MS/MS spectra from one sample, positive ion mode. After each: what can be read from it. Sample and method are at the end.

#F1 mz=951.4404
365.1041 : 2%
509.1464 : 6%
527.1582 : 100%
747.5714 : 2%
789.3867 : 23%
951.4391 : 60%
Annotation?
Not annotated. Elutes at 7.3 min.

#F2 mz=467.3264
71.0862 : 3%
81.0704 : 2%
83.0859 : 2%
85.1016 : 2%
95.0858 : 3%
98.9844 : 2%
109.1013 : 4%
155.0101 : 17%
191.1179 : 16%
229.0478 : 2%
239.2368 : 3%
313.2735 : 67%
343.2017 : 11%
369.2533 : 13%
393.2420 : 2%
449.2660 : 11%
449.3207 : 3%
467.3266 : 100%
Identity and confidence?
The ion is C29H43N2O3+. Another ion of the same compound would help confirm this. Confidence 0.95. Elutes at 7.2 min.
Peak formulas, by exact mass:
71.0862 = C5H11+
95.0858 = C7H11+
109.1013 = C8H13+
191.1179 = C11H15N2O+
239.2368 = C16H31O+
313.2735 = C19H37O3+
343.2017 = C20H27N2O3+
369.2533 = C23H33N2O2+
467.3266 = precursor

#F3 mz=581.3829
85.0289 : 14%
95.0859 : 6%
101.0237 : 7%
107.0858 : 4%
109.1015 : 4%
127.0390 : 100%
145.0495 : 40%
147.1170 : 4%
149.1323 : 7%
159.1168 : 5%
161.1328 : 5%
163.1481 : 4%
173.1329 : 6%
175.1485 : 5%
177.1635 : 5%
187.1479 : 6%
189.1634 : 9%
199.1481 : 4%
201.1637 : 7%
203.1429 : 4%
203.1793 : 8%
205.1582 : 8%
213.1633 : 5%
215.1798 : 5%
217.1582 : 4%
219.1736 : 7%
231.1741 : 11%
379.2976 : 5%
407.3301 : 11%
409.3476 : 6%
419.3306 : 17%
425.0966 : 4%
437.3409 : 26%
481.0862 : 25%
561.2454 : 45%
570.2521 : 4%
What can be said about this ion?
The ion is C36H53O6+. Class: Prenol lipids. Confidence 0.98. Elutes at 6.5 min.
Peak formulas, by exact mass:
85.0289 = C4H5O2+
95.0859 = C7H11+
101.0237 = C4H5O3+
109.1015 = C8H13+
127.0390 = C6H7O3+
145.0495 = C6H9O4+
147.1170 = C11H15+
149.1323 = C11H17+
159.1168 = C12H15+
161.1328 = C12H17+
173.1329 = C13H17+
175.1485 = C13H19+
177.1635 = C13H21+
187.1479 = C14H19+
189.1634 = C14H21+
199.1481 = C15H19+
201.1637 = C15H21+
203.1793 = C15H23+
205.1582 = C14H21O+
213.1633 = C16H21+
215.1798 = C16H23+
219.1736 = C15H23O+
231.1741 = C16H23O+
407.3301 = C29H43O+
409.3476 = C29H45O+
419.3306 = C30H43O+
437.3409 = C30H45O2+

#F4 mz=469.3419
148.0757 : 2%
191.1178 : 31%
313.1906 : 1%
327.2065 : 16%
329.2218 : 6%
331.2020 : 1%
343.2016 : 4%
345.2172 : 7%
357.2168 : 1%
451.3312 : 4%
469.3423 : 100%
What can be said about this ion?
The ion is C29H45N2O3+. Confidence 0.91. Elutes at 8.2 min.
Peak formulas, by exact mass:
148.0757 = C9H10NO+
191.1178 = C11H15N2O+
313.1906 = C19H25N2O2+
327.2065 = C20H27N2O2+
329.2218 = C20H29N2O2+
343.2016 = C20H27N2O3+
345.2172 = C20H29N2O3+
451.3312 = C29H43N2O2+
469.3423 = precursor

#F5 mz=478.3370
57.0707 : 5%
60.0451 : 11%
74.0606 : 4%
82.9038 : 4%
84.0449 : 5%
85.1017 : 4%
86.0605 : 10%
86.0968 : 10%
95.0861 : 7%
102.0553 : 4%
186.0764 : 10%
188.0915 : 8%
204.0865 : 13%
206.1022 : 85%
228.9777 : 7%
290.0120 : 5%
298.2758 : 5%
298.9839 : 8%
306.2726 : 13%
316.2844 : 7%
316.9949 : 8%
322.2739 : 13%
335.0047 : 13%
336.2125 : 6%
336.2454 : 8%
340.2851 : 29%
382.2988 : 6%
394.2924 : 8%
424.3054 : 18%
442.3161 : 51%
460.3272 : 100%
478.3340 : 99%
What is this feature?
Unknown. Elutes at 6.9 min.

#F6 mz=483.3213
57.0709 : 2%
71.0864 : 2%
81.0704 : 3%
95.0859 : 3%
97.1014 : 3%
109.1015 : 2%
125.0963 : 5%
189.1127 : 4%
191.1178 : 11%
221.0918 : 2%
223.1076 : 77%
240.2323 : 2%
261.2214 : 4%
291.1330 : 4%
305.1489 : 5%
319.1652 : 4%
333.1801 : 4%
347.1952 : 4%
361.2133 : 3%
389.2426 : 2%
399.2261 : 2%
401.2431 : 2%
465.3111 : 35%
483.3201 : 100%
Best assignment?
The ion is C29H43N2O4+. Confidence 0.97. Elutes at 7.7 min.
Peak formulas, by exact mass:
95.0859 = C7H11+
97.1014 = C7H13+
125.0963 = C8H13O+
189.1127 = C9H17O4+
191.1178 = C11H15N2O+
223.1076 = C11H15N2O3+
261.2214 = C18H29O+
291.1330 = C15H19N2O4+
305.1489 = C16H21N2O4+
319.1652 = C17H23N2O4+
333.1801 = C18H25N2O4+
347.1952 = C19H27N2O4+
465.3111 = C29H41N2O3+
483.3201 = precursor

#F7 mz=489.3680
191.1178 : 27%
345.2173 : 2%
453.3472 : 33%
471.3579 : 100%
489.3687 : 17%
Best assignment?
The ion is C29H49N2O4+. Class: Steroids and steroid derivatives. Confidence 0.97. Elutes at 7.7 min.
Peak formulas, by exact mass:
191.1178 = C11H15N2O+
453.3472 = C29H45N2O2+
471.3579 = C29H47N2O3+
489.3687 = precursor

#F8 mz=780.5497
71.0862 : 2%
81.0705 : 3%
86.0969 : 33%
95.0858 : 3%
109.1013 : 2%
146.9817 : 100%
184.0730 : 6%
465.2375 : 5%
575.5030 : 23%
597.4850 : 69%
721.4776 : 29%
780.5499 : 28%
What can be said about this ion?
C42H80NNaO8P+; most likely C42H80NO8P as [M+Na]+. No structure assigned. Class: Glycerophospholipids. Confidence 0.99. Elutes at 7.6 min.
Peak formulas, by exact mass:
86.0969 = C5H12N+
146.9817 = C2H5NaO4P+
465.2375 = C23H39NaO6P+
721.4776 = C39H71NaO8P+
780.5499 = precursor

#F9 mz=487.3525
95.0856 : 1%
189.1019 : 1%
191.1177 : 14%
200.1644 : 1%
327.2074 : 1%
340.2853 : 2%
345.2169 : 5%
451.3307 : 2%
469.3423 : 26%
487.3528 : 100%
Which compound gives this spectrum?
The ion is C29H47N2O4+. Class: Lupin alkaloids. Confidence 1.00. Elutes at 6.5 min.
Peak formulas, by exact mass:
191.1177 = C11H15N2O+
327.2074 = C20H27N2O2+
340.2853 = C20H38NO3+
345.2169 = C20H29N2O3+
451.3307 = C29H43N2O2+
469.3423 = C29H45N2O3+
487.3528 = precursor

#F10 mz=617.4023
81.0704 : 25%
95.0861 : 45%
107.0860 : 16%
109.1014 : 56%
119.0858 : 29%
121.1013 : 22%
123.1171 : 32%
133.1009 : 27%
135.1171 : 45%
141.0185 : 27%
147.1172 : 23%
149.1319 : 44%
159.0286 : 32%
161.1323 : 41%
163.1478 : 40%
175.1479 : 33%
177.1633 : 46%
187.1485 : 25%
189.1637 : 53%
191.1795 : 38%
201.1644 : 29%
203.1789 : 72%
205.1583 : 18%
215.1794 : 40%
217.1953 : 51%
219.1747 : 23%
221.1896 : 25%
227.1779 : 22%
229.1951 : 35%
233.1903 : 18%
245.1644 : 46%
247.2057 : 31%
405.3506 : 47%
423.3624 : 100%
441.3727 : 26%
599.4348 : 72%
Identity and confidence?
The ion is C36H57O8+. Confidence 1.00. Elutes at 6.7 min.
Ranked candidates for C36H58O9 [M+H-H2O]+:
22% soyasapogenol B 3-O-beta-glucuronide, CC1(C)CC(O)C2(C)CCC3(C)C(=CCC4C5(C)CCC(OC6OC(C(=O)O)C(O)C(O)C6O)C(C)(CO)C5CCC43C)C2C1
78% not listed
Peak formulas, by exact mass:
81.0704 = C6H9+
95.0861 = C7H11+
107.0860 = C8H11+
109.1014 = C8H13+
119.0858 = C9H11+
121.1013 = C9H13+
123.1171 = C9H15+
133.1009 = C10H13+
135.1171 = C10H15+
141.0185 = C6H5O4+
147.1172 = C11H15+
149.1319 = C11H17+
159.0286 = C6H7O5+
161.1323 = C12H17+
163.1478 = C12H19+
175.1479 = C13H19+
177.1633 = C13H21+
187.1485 = C14H19+
189.1637 = C14H21+
191.1795 = C14H23+
201.1644 = C15H21+
203.1789 = C15H23+
205.1583 = C14H21O+
215.1794 = C16H23+
217.1953 = C16H25+
219.1747 = C15H23O+
221.1896 = C15H25O+
229.1951 = C17H25+
233.1903 = C16H25O+
247.2057 = C17H27O+
405.3506 = C30H45+
423.3624 = C30H47O+
441.3727 = C30H49O2+

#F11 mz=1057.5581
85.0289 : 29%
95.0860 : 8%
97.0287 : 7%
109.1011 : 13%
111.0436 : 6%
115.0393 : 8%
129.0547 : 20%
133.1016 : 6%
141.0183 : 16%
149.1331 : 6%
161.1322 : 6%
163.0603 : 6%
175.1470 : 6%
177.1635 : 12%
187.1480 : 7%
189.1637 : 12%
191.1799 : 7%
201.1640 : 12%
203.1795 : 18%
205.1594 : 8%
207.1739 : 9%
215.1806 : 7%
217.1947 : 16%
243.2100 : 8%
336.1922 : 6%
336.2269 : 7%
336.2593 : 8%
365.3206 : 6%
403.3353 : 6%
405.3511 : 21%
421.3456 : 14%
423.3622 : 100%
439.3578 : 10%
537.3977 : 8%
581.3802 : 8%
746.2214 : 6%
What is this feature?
The ion is C53H85O21+. Confidence 0.94. Elutes at 6.6 min.
Peak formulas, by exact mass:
85.0289 = C4H5O2+
95.0860 = C7H11+
97.0287 = C5H5O2+
109.1011 = C8H13+
111.0436 = C6H7O2+
115.0393 = C5H7O3+
129.0547 = C6H9O3+
133.1016 = C10H13+
141.0183 = C6H5O4+
149.1331 = C11H17+
161.1322 = C12H17+
163.0603 = C6H11O5+
177.1635 = C13H21+
187.1480 = C14H19+
189.1637 = C14H21+
191.1799 = C14H23+
201.1640 = C15H21+
203.1795 = C15H23+
205.1594 = C14H21O+
207.1739 = C14H23O+
215.1806 = C16H23+
217.1947 = C16H25+
243.2100 = C18H27+
365.3206 = C27H41+
403.3353 = C30H43+
405.3511 = C30H45+
421.3456 = C30H45O+
423.3622 = C30H47O+
439.3578 = C30H47O2+

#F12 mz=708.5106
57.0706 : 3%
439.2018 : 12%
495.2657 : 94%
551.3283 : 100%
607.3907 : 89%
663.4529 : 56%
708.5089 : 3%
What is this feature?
No annotation. Elutes at 8.2 min.

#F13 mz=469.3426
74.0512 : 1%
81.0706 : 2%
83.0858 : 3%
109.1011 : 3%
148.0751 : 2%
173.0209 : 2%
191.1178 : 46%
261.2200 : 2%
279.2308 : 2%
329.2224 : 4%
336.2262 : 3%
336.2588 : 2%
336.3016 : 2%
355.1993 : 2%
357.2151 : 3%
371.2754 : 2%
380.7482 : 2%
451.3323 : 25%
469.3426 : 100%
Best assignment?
The ion is C29H45N2O3+. Confidence 0.92. Elutes at 6.8 min.
Peak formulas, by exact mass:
83.0858 = C6H11+
109.1011 = C8H13+
148.0751 = C9H10NO+
191.1178 = C11H15N2O+
279.2308 = C18H31O2+
329.2224 = C20H29N2O2+
451.3323 = C29H43N2O2+
469.3426 = precursor

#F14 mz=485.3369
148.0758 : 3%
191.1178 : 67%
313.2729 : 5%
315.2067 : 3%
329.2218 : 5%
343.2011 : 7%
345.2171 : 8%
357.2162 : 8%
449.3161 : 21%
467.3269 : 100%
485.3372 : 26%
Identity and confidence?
C29H45N2O4+; most likely C29H44N2O4 as [M+H]+. No structure assigned. Confidence 0.91. Elutes at 7.2 min.
Peak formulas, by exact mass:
191.1178 = C11H15N2O+
313.2729 = C19H37O3+
329.2218 = C20H29N2O2+
343.2011 = C20H27N2O3+
345.2171 = C20H29N2O3+
357.2162 = C21H29N2O3+
449.3161 = C29H41N2O2+
467.3269 = C29H43N2O3+
485.3372 = precursor

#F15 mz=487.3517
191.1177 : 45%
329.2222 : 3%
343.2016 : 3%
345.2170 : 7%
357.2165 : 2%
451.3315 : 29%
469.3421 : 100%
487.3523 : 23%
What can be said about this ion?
C29H47N2O4+; most likely C29H46N2O4 as [M+H]+. No structure assigned. Class: Lupin alkaloids. Confidence 0.99. Elutes at 7.4 min.
Peak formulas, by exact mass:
191.1177 = C11H15N2O+
345.2170 = C20H29N2O3+
451.3315 = C29H43N2O2+
469.3421 = C29H45N2O3+
487.3523 = precursor

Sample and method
Organism: Thermopsis montana
Acquired on: Orbitrap Fusion
Setting: botanical garden, adult live plants
Project: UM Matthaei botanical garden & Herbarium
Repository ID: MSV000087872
